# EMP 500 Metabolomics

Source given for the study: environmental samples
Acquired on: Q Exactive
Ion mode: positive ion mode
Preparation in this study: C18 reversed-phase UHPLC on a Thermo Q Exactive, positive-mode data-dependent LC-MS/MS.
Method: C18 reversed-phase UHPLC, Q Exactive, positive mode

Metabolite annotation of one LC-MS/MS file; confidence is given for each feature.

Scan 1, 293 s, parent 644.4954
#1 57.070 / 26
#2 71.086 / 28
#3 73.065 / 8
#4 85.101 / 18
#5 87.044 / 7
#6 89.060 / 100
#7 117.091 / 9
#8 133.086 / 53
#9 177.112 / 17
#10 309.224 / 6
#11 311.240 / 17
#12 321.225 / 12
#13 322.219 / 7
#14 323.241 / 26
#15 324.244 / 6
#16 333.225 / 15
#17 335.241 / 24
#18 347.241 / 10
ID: C32H70NO11+; most likely C32H66O11 as [M+NH4]+. No structure assigned.
Annotated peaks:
m/z 177.112 C8H17O4+
m/z 133.086 C6H13O3+
m/z 117.091 C6H13O2+
m/z 89.060 C4H9O2+
m/z 87.044 C4H7O2+
m/z 85.101 C6H13+
m/z 73.065 C4H9O+
m/z 71.086 C5H11+
m/z 57.070 C4H9+
Possible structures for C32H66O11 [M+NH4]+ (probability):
CCCCCCCCCCCCOCCOCCOCCOCCOCCOCCOCCOCCOCCOCCO: 0.53
not listed: 0.47

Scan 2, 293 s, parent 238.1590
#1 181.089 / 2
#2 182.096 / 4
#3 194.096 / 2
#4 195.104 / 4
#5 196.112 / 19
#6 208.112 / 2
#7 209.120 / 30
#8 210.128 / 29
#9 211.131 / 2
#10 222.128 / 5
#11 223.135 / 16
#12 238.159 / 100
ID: C17H20N+; most likely C17H19N as [M+H]+. No structure assigned.
Annotated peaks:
m/z 238.159 precursor
m/z 223.135 C16H17N+•
m/z 222.128 C16H16N+ loss of CH4
m/z 210.128 C15H16N+ loss of C2H4
m/z 209.120 C15H15N+•
m/z 208.112 C15H14N+ loss of C2H6
m/z 196.112 C14H14N+ loss of C3H6
m/z 195.104 C14H13N+•
m/z 194.096 C14H12N+ loss of C3H8
m/z 182.096 C13H12N+ loss of C4H8

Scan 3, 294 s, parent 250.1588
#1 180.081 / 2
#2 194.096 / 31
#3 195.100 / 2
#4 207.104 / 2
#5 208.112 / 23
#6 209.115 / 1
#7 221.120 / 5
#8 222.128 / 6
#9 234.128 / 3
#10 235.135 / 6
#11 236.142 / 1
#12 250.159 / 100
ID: C18H20N+; most likely C18H19N as [M+H]+. No structure assigned.
Annotated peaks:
m/z 250.159 precursor
m/z 235.135 C17H17N+•
m/z 234.128 C17H16N+ loss of CH4
m/z 222.128 C16H16N+ loss of C2H4
m/z 221.120 C16H15N+•
m/z 208.112 C15H14N+ loss of C3H6
m/z 194.096 C14H12N+ loss of C4H8
m/z 180.081 C13H10N+ loss of C5H10

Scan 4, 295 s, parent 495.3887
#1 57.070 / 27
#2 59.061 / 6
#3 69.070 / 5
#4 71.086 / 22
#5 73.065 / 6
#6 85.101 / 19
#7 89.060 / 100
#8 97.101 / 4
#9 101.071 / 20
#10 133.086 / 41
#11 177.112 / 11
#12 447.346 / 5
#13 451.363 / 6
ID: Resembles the [M+H]+ spectrum of Laureth-5 (CCCCCCCCCCCCOCCOCCOCCOCCOCCO, m/z 407.3367); the precursor differs by +C4H8O2. So [M+H]+ of C26H54O8. The link is tentative.
Annotated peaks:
m/z 177.112 C8H17O4+
m/z 133.086 C6H13O3+
m/z 97.101 C7H13+
m/z 89.060 C4H9O2+
m/z 85.101 C6H13+
m/z 73.065 C4H9O+
m/z 71.086 C5H11+
m/z 69.070 C5H9+
m/z 57.070 C4H9+

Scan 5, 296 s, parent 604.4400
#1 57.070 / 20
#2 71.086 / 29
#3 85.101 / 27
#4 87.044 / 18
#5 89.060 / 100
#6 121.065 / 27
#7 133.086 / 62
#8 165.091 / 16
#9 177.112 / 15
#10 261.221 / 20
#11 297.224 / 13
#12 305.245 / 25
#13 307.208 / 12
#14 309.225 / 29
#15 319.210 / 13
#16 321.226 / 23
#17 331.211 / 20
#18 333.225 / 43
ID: C32H62NO9+; most likely C32H58O9 as [M+NH4]+. No structure assigned.
Annotated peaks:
m/z 331.211 C17H31O6+
m/z 321.226 C16H33O6+
m/z 261.221 C18H29O+
m/z 165.091 C10H13O2+
m/z 121.065 C8H9O+
m/z 87.044 C4H7O2+
m/z 85.101 C6H13+
m/z 71.086 C5H11+
m/z 57.070 C4H9+
Possible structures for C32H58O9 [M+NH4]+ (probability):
CCCCCCCCCCc1ccc(OCCOCCOCCOCCOCCOCCOCCOCCO)cc1 (in silico): 0.14
not listed: 0.86

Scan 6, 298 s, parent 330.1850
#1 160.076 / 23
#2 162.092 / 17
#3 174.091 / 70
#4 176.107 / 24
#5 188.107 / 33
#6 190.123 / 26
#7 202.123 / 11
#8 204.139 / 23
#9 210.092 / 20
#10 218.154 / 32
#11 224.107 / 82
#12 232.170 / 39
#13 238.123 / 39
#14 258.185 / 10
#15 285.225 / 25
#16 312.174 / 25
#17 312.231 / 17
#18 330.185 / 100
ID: Ion formula probably C23H24NO+.
Annotated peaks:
m/z 330.185 precursor
m/z 312.174 C23H22N+ loss of H2O
m/z 238.123 C16H16NO+ loss of C7H8
m/z 224.107 C15H14NO+
m/z 210.092 C14H12NO+
m/z 204.139 C13H18NO+
m/z 202.123 C13H16NO+
m/z 190.123 C12H16NO+
m/z 188.107 C12H14NO+
m/z 176.107 C11H14NO+
m/z 174.091 C11H12NO+
m/z 162.092 C10H12NO+
m/z 160.076 C10H10NO+

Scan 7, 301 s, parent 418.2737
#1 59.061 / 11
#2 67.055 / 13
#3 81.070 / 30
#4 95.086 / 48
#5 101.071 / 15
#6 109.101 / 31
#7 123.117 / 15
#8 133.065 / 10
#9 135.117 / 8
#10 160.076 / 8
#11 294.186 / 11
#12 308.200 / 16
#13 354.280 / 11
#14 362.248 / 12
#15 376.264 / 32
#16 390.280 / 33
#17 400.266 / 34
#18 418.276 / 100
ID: The ion is best explained as C28H36NO2+.
Annotated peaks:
m/z 418.276 precursor
m/z 400.266 C28H34NO+ loss of H2O
m/z 390.280 C27H36NO+ loss of CO
m/z 376.264 C26H34NO+ loss of C2H2O
m/z 362.248 C25H32NO+ loss of C3H4O
m/z 308.200 C21H26NO+
m/z 294.186 C20H24NO+
m/z 160.076 C10H10NO+
m/z 135.117 C10H15+
m/z 133.065 C9H9O+
m/z 123.117 C9H15+
m/z 109.101 C8H13+
m/z 95.086 C7H11+
m/z 81.070 C6H9+
m/z 67.055 C5H7+

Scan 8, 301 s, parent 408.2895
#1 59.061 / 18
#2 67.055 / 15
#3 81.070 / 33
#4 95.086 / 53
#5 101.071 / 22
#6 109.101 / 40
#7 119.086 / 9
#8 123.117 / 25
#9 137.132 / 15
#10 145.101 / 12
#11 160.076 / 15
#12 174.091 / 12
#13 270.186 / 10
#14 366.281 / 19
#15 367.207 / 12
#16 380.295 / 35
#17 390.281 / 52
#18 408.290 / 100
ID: The ion is C27H38NO2+.
Annotated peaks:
m/z 408.290 precursor
m/z 390.281 C27H36NO+ loss of H2O
m/z 380.295 C26H38NO+ loss of CO
m/z 366.281 C25H36NO+ loss of C2H2O
m/z 270.186 C18H24NO+
m/z 174.091 C11H12NO+
m/z 160.076 C10H10NO+
m/z 145.101 C11H13+
m/z 137.132 C10H17+
m/z 123.117 C9H15+
m/z 119.086 C9H11+
m/z 109.101 C8H13+
m/z 95.086 C7H11+
m/z 81.070 C6H9+
m/z 67.055 C5H7+

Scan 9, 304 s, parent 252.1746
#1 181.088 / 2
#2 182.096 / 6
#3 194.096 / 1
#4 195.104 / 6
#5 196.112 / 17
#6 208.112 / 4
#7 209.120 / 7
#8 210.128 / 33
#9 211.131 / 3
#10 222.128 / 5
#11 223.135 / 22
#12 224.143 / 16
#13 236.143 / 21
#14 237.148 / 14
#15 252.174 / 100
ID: C18H22N+; most likely C18H21N as [M+H]+. No structure assigned.
Annotated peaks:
m/z 252.174 precursor
m/z 236.143 C17H18N+ loss of CH4
m/z 224.143 C16H18N+ loss of C2H4
m/z 223.135 C16H17N+•
m/z 222.128 C16H16N+ loss of C2H6
m/z 210.128 C15H16N+ loss of C3H6
m/z 209.120 C15H15N+•
m/z 208.112 C15H14N+ loss of C3H8
m/z 196.112 C14H14N+ loss of C4H8
m/z 195.104 C14H13N+•
m/z 194.096 C14H12N+ loss of C4H10
m/z 182.096 C13H12N+ loss of C5H10

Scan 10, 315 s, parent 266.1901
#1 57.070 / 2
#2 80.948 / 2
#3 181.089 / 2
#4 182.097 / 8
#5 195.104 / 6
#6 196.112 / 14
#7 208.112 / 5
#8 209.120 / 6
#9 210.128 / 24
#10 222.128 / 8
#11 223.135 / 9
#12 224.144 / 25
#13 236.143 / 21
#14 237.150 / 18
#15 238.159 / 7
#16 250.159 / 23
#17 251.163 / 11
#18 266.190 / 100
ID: C19H24N+; most likely C19H23N as [M+H]+. No structure assigned.
Annotated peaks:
m/z 266.190 precursor
m/z 250.159 C18H20N+ loss of CH4
m/z 238.159 C17H20N+ loss of C2H4
m/z 236.143 C17H18N+ loss of C2H6
m/z 224.144 C16H18N+ loss of C3H6
m/z 223.135 C16H17N+•
m/z 222.128 C16H16N+ loss of C3H8
m/z 210.128 C15H16N+ loss of C4H8
m/z 209.120 C15H15N+•
m/z 208.112 C15H14N+ loss of C4H10
m/z 196.112 C14H14N+ loss of C5H10
m/z 195.104 C14H13N+•
m/z 182.097 C13H12N+ loss of C6H12
m/z 57.070 C4H9+

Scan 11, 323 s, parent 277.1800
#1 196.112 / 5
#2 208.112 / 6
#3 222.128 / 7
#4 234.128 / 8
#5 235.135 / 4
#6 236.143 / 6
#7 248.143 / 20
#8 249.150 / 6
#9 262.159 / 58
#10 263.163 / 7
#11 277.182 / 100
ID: No confident match or formula.

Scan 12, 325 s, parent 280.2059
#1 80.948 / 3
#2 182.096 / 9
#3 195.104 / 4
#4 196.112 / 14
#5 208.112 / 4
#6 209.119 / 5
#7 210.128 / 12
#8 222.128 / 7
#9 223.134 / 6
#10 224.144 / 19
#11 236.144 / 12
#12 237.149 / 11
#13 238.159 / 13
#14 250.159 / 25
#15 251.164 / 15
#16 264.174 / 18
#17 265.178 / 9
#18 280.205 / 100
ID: C20H26N+; most likely C20H25N as [M+H]+. No structure assigned.
Annotated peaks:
m/z 280.205 precursor
m/z 264.174 C19H22N+ loss of CH4
m/z 250.159 C18H20N+ loss of C2H6
m/z 238.159 C17H20N+ loss of C3H6
m/z 236.144 C17H18N+ loss of C3H8
m/z 224.144 C16H18N+ loss of C4H8
m/z 222.128 C16H16N+ loss of C4H10
m/z 210.128 C15H16N+ loss of C5H10
m/z 209.119 C15H15N+•
m/z 208.112 C15H14N+ loss of C5H12
m/z 196.112 C14H14N+ loss of C6H12
m/z 195.104 C14H13N+•
m/z 182.096 C13H12N+ loss of C7H14

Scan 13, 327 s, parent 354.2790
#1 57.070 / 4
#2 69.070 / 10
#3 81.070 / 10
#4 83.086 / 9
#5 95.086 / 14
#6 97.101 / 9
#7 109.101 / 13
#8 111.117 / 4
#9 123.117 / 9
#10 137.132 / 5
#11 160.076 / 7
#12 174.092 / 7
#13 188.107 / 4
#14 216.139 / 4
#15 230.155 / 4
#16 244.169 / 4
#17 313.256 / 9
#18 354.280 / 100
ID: Ion formula probably C24H36NO+.
Annotated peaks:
m/z 354.280 precursor
m/z 244.169 C16H22NO+
m/z 230.155 C15H20NO+
m/z 216.139 C14H18NO+
m/z 188.107 C12H14NO+
m/z 174.092 C11H12NO+
m/z 160.076 C10H10NO+
m/z 137.132 C10H17+
m/z 123.117 C9H15+
m/z 111.117 C8H15+
m/z 109.101 C8H13+
m/z 97.101 C7H13+
m/z 95.086 C7H11+
m/z 83.086 C6H11+
m/z 81.070 C6H9+
m/z 69.070 C5H9+
m/z 57.070 C4H9+

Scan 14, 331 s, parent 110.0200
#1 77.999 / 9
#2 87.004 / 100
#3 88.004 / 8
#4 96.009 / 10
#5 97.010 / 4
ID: Unknown.

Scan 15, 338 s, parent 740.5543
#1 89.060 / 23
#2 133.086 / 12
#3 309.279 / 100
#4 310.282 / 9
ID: C38H78NO12+; most likely C38H74O12 as [M+NH4]+. No structure assigned. Likely class: Fatty Acyls.
Annotated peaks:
m/z 309.279 C20H37O2+
m/z 133.086 C6H13O3+
m/z 89.060 C4H9O2+
Possible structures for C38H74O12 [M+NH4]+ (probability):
CCCCCCCCC=CCCCCCCCC(=O)OCCOCCOCCOCCOCCOCCOCCOCCOCCOCCO (in silico): 0.22
not listed: 0.78
